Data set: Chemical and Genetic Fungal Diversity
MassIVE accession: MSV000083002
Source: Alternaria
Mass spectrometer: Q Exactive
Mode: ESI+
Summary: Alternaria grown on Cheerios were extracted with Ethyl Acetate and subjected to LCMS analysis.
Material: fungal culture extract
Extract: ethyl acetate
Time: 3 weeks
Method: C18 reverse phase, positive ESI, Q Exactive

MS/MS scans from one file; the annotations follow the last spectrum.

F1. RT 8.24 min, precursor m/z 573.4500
strong (>30%): 95.0856 [C7H11+] 81.0699 [C6H9+] 277.2163 [C18H29O2+] 109.1012 [C8H13+] 67.0544 [C5H7+] 123.1169 [C9H15+] 121.1012 93.0699 [C7H9+] 279.2322 [C18H31O2+] 107.0856 [C8H11+] 135.1170 [C10H15+] 555.4406
medium (5-30%): 69.0700 [C5H9+] 573.4504 [C36H61O5+ (precursor)]
F2. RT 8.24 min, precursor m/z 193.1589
strong (>30%): 193.1588 [C13H21O+ (precursor)] 175.1482 [C13H19+] 109.0648 [C7H9O+]
medium (5-30%): 135.1169 [C10H15+] 133.1012 [C10H13+] 107.0856 [C8H11+] 119.0856 [C9H11+] 93.0699 [C7H9+] 123.1168 [C9H15+] 95.0855 [C7H11+] 137.0961 [C9H13O+] 109.1012 [C8H13+] 95.0492 [C6H7O+] 69.0700 [C5H9+]
F3. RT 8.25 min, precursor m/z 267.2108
strong (>30%): 267.2108 [C20H27+ (precursor)]
medium (5-30%): 211.1482 [C16H19+] 185.1326 [C14H17+] 119.0856 [C9H11+] 197.1326 [C15H17+] 69.0700 [C5H9+] 145.1012 [C11H13+] 105.0700 [C8H9+] 109.1012 [C8H13+] 133.1013 [C10H13+] 183.1169 [C14H15+] 171.1168 [C13H15+] 157.1012 [C12H13+] 159.1169 [C12H15+]
F4. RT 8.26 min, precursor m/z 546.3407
strong (>30%): 192.0632 [C8H11NNaO3+] 546.3411 [C29H49NNaO7+ (precursor)] 210.0737 [C8H13NNaO4+]
medium (5-30%): 377.2662 [C21H38NaO4+] 337.2736 [C21H37O3+] 445.2564 [C24H38NaO6+] 81.0700 [C6H9+]
weak (<5%): 69.0700 [C5H9+] 95.0855 [C7H11+] 193.0668 67.0543 166.0840 83.0855 528.3267
F5. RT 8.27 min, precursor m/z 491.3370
strong (>30%): 163.0390 [C9H7O3+] 449.3026 450.3061
weak (<5%): 164.0422 145.0284 192.0632 451.3052 81.0700 95.0855 210.0738 135.0442 322.2711 67.0544 109.1013

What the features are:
F1 (573.4500): Level 3: related to the [M+H]+ ion of 4,5,9,9,13,20,20-heptamethyl-24-oxahexacyclo[17.3.2.0<1,18>.0<4,17>.0<5,14>.0< 8,13>]tetracos-10-yl acetate, CC(=O)OC1CCC2(C)C(CCC3(C)C2CCC2C4C5OCC4(CCC5(C)C)CCC23C)C1(C)C, with +C4H8O2 (+88.0524 Da). That gives C36H60O5 ([M+H]+). The formula is firmer than the structure.
F2 (193.1589): The ion is C13H21O+. (p = 1.00).
Ranked candidates for C13H20O [M+H]+: Ionone, CC(=O)C=CC1C(C)=CCCC1(C)C 0.39; pseudoionone, CC(=O)C=CC=C(C)CCC=C(C)C 0.10; 7-methyl-4-propan-2-yl-1,3,3a,4,5,7a-hexahydroinden-2-one, CC1=CCC(C(C)C)C2CC(=O)CC12 0.04; something else 0.47
F3 (267.2108): The ion is C20H27+.
F4 (546.3407): C29H49NNaO7+; most likely C29H49NO7 as [M+Na]+. No structure assigned. (p = 0.95)
F5 (491.3370): C29H47O6+; most likely C29H46O6 as [M+H]+. No structure assigned.
